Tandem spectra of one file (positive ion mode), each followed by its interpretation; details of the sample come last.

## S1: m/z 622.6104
264.268 100.0% = C18H34N+
282.279 32.8% = C18H36NO+
619.370 29.9%
265.271 26.1%
540.001 25.3%
558.010 19.4%
252.271 17.9% = C17H34N+
477.996 14.3%
620.368 13.9%
189.022 13.4%
415.975 13.2%
283.283 12.9%
303.055 12.0%
413.970 12.0%
333.945 10.7%
311.283 10.5%
226.957 10.1%
351.960 10.1%
Identity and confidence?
Lipid: Cer 18:1;O2/22:0 (C40H79NO3, [M+H]+). Retention time: 786 s.

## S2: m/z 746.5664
605.547 100.0% = C39H73O4+
184.072 40.8%
603.536 27.6% = C39H71O4+
606.556 23.2% = C35H77NO4P+
109.101 21.7% = C8H13+
97.103 21.5%
604.530 21.1% = C38H70NO4+
115.083 15.2%
265.249 14.5%
249.248 14.1%
85.102 13.7% = C6H13+
462.204 13.3%
525.200 13.3%
492.308 13.1% = C24H47NO7P+
101.077 12.8%
331.194 12.4%
213.014 11.6%
552.310 11.6%
Annotation?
The ion is C41H81NO8P+. Estimated probability 0.94. Retention time: 787 s.

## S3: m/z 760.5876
184.073 100.0%
185.988 8.2%
699.473 7.6%
216.920 7.5%
185.080 6.3%
200.119 6.3%
415.222 5.7%
561.453 5.6%
340.289 5.5%
87.044 5.5% = C4H7O2+
143.173 5.3%
713.492 5.3%
183.818 5.1%
514.915 5.1%
226.958 4.9%
253.076 4.9%
111.081 4.8% = C7H11O+
157.101 4.8% = C12H13+
Identity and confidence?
Lipid: PC 34:1 (C42H82NO8P, [M+H]+). Retention time: 790 s.

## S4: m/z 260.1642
175.062 100.0%
260.164 36.8% = C16H22NO2+ (precursor)
188.070 31.5% = C11H10NO2+ (C5H12 lost)
147.067 20.7%
146.061 20.2% = C9H8NO+
130.067 15.7%
186.059 15.6%
118.068 13.7%
132.084 11.9%
155.055 10.7%
169.087 10.7%
207.002 10.4%
119.070 10.2%
173.041 9.4%
189.083 9.3%
174.060 8.3%
187.107 8.0%
176.063 7.6%
Best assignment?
Ion C16H22NO2+, likely [M+H]+ of C16H21NO2; structure open. Estimated probability 0.95. Retention time: 796 s.
Chance of each structure for C16H21NO2 [M+H]+: 2-heptyl-3-hydroxy-4(1H)-Quinolone, CCCCCCCc1nc2ccccc2c(O)c1O: 43%; not listed: 57%

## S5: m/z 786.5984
184.074 100.0%
185.079 13.6%
786.609 8.0% = C44H85NO8P+ (precursor)
249.257 7.5% = C18H33+
359.168 7.0%
124.999 6.9% = C2H6O4P+
178.183 6.9%
671.655 6.9%
332.798 6.2%
605.544 6.2%
584.933 6.0%
657.445 5.9% = C36H66O8P+
218.797 5.8%
204.078 5.7% = C8H15NO3P+
689.650 5.7%
123.115 5.5%
296.889 5.5%
98.981 5.4%
What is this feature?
phosphatidylcholine; PC 36:2; C44H84NO8P; [M+H]+. Sum composition; the individual chains are not resolved. Retention time: 802 s.

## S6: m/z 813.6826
184.074 100.0%
366.875 15.4%
75.094 14.5%
644.027 14.5%
186.941 14.2%
52.017 13.5% = C3H2N+
254.916 13.5%
264.872 13.3%
175.998 12.4%
529.372 12.4% = C28H54N2O5P+
224.017 12.1%
682.579 12.1%
470.985 11.9%
246.856 11.7%
186.072 11.4%
382.800 11.4%
681.359 11.4%
133.066 11.2% = C9H9O+
Which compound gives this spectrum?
[M+H]+ of SM 42:2;O2, C47H93N2O6P (rule-based lipid annotation). Retention time: 804 s.

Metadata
Mass spectrometer: maXis
Run type: blank
Title: CF Strains ASM Media
Keywords: Cystic Fibrosis, isolates, pathogen
MassIVE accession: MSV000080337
